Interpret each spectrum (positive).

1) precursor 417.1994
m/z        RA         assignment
417.2018   259        C22H29N2O6+ (precursor)
272.1748   42
254.1574   123
253.1542   728        C13H21N2O3+
237.1313   181
236.1279   999        C13H18NO3+
235.1443   45         C13H19N2O2+
229.1547   53         C11H21N2O3+
187.1081   32
165.0547   216        C9H9O3+
159.1128   55         C7H15N2O2+
159.0918   49         C10H11N2+
143.1180   33
136.0759   54         C8H10NO+
129.1021   45         C6H13N2O+
123.0440   262        C7H7O2+
120.0809   94         C8H10N+
116.0708   31
110.0714   50
104.0528   35
86.0964    495        C5H12N+
84.0809    61         C5H10N+
84.0444    30
73.0844    42
72.0810    831        C4H10N+
70.0654    147        C4H8N+
Ion C22H29N2O6+, likely [M+H]+ of C22H28N2O6; structure open. Class: Phenols. It comes off at 139 s.
Chance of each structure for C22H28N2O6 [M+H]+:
O=C(CCc1ccc(O)c(O)c1)NCCCCNC(=O)CCc1ccc(O)c(O)c1 (in silico) 0.21
O=C(CCc1ccc(O)cc1O)NCCCCNC(=O)CCc1ccc(O)cc1O 0.04
not listed 0.75

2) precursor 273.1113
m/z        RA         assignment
229.1952   48
227.1434   78
214.1804   138
163.0753   260        C10H11O2+
157.1034   35
150.0650   34
149.0598   296        C9H9O2+
147.1189   34
147.0827   45
145.1012   65         C11H13+
145.0649   38
138.0634   116
137.0600   999        C8H9O2+
133.0651   38
131.0873   35
131.0495   63         C9H7O+
123.0442   199        C7H7O2+
119.0872   41
116.0720   74
109.1025   50
109.0650   36
107.0867   38
107.0492   62         C7H7O+
105.0699   57         C8H9+
102.0551   47
95.0855    49         C7H11+
86.0964    36
81.0700    87         C6H9+
The ion is C16H17O4+. It comes off at 170 s.

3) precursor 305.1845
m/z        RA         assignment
305.1879   61         C17H25N2O3+ (precursor)
290.1394   42
289.1577   89
287.2011   49
272.1286   54
245.1649   90         C15H21N2O+ loss of C2H4O2
205.1229   55         C13H17O2+
181.1054   194
180.1020   999        C10H14NO2+
166.0862   160        C9H12NO2+
164.0706   69         C9H10NO2+
159.1171   42         C12H15+
150.0549   72         C8H8NO2+
147.1187   38
145.1032   38
144.0659   40         C6H10NO3+
138.0916   156        C8H12NO+
126.0914   46         C7H12NO+
126.0220   40
124.0758   106        C7H10NO+
122.0602   46         C7H8NO+
109.1026   37
108.0820   39
107.0856   38
95.0856    97         C7H11+
93.0699    47         C7H9+
83.0857    37
81.0700    48         C6H9+
The ion is C17H25N2O3+. It comes off at 181 s.

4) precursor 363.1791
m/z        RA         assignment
347.1838   598
346.2091   246
345.2118   655
329.1740   392
319.1923   234        C19H27O4+ loss of CO2
301.1793   845        C19H25O3+ loss of CH2O3
299.1636   449        C19H23O3+ loss of CH2O2 + H2O
291.1951   234        C18H27O3+ loss of C2O3
283.1685   625        C19H23O2+ loss of CH4O4
281.1531   452        C19H21O2+ loss of CH6O4
265.1577   265        C19H21O+ loss of CH6O5
255.1777   239
241.1589   265        C17H21O+
239.1428   247        C17H19O+
235.1479   279        C18H19+
193.1228   304        C12H17O2+
175.1118   999        C12H15O+
147.1169   448        C11H15+
133.1013   274        C10H13+
126.0220   318
121.1013   301        C9H13+
119.0855   297        C9H11+
109.1012   518        C8H13+
107.0855   391        C8H11+
105.0698   256        C8H9+
95.0854    316        C7H11+
93.0699    270        C7H9+
81.0699    334        C6H9+
Ion C20H27O6+, likely [M+H]+ of C20H26O6; structure open. It comes off at 194 s.
Chance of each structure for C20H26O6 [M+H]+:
Enmein, C=C1C(=O)C23CC1CCC2C12COC(O)C1C(C)(C)C(O)CC2OC3=O 0.07
Nodosin, C=C1C(=O)C23CC1CC(O)C2C12COC(O)C1C(C)(C)CCC2OC3=O 0.05
not listed 0.88

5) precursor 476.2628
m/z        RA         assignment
415.2109   35
205.1224   67         C13H17O2+
203.1070   39
191.1076   33
165.0910   372        C10H13O2+
149.0962   102        C10H13O+
136.0841   31
135.1187   31
135.0806   294        C9H11O+
129.0548   43         C6H9O3+
123.1171   40         C9H15+
120.0904   106
119.0856   999        C9H11+
109.1025   57
107.0867   102        C8H11+
95.0855    70         C7H11+
93.0708    32
81.0700    72         C6H9+
69.0701    37
69.0338    48         C4H5O+
Formula C25H35N5O3 ([M+Na]+), rings plus double bonds: 11. No structure assigned. It comes off at 296 s.

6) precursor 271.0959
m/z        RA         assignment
271.0959   999        C16H15O4+ (precursor)
254.2510   32
253.1946   115
211.1481   73
199.1487   101
197.1353   42
173.1326   87
171.1188   32
168.0375   63
167.0339   490        C8H7O4+
159.1172   70
155.0875   38
149.0980   46
147.1187   32
135.1182   32
133.1014   63
132.0545   40
131.0875   38
131.0493   389        C9H7O+
121.1029   43
109.1025   74
107.0867   38         C8H11+
103.0552   51         C8H7+
95.0865    94
83.0863    39
81.0699    83         C6H9+
69.0708    53         C5H9+
57.0707    49         C4H9+
Ion C16H15O4+, likely [M+H]+ of C16H14O4; structure open. It comes off at 309 s.

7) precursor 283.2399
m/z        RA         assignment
283.2420   999        C21H31+ (precursor)
242.2841   272
189.1640   245        C14H21+ loss of C7H10
175.1484   119        C13H19+
173.1326   134        C13H17+
149.1326   226        C11H17+
147.1169   135        C11H15+
143.0856   145        C11H11+
135.1169   261        C10H15+
133.1031   150
127.1118   160
123.1169   201        C9H15+
121.1028   263
119.0870   121
111.1182   137
109.1012   321        C8H13+
107.0856   201        C8H11+
105.0699   117        C8H9+
97.1012    308        C7H13+
95.0855    404        C7H11+
93.0699    169        C7H9+
85.1012    151        C6H13+
83.0856    310        C6H11+
81.0700    336        C6H9+
71.0858    229        C5H11+
69.0702    298        C5H9+
67.0546    150        C5H7+
57.0703    480        C4H9+
The ion is C21H31+. Another ion of the same compound would help confirm this. It comes off at 325 s.

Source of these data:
Organism: Mus musculus
Mass spectrometer: Q-Exactive
Preparation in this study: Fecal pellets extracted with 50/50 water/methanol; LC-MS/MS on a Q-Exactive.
Genotype: LDLR knockout
Time: collection 4
Material: feces
Dose: 8 weeks
Setting: In chamber
Extract: 50/50 water/methanol
Latitude and longitude as deposited: 32.84 N, 117.26 W
Medium: high-fat diet
Cage: 1
Treatment: intermittent hypoxia (IHH)
Dataset: Mouse Fecal Metabolites
Tags: Mouse, Fecal, Feces
Repository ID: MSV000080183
